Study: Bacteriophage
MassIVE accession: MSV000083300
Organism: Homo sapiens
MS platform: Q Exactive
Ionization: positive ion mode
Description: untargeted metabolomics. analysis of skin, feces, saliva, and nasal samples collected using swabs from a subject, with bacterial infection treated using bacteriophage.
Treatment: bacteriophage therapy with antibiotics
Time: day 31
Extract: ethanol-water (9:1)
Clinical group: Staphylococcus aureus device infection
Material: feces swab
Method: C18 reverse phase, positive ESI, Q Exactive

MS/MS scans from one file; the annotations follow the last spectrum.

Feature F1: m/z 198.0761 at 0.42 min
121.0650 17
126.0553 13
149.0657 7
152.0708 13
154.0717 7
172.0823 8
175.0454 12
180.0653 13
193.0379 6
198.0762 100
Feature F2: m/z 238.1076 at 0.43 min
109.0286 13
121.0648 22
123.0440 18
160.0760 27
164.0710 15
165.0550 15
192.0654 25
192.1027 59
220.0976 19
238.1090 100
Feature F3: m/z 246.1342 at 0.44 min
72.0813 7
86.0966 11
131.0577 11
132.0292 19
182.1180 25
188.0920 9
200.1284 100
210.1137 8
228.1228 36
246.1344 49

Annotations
F1 (198.0761): Ion formula C9H12NO4+; adduct and structure open. Confidence 0.95.
F2 (238.1076): Ion C12H16NO4+, likely [M+H]+ of C12H15NO4; structure open. Class: Carboxylic acids and derivatives. Confidence 0.92.
Structure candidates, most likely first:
  3-(4-hydroxyphenyl)-2-(2-oxopropylamino)propanoic acid, CC(=O)CNC(Cc1ccc(O)cc1)C(=O)O as [M+H]+, p=0.45
  O=C(O)C(Cc1ccc(O)cc1)NCC(O)CO as [M+H-H2O]+, p=0.05
  3-(4-hydroxyphenyl)-2-(propanoylamino)propanoic acid, CCC(=O)NC(Cc1ccc(O)cc1)C(=O)O as [M+H]+, p=0.03
  other, p=0.47
F3 (246.1342): Ion formula C11H20NO5+; adduct and structure open. Class: Carboxylic acids and derivatives.
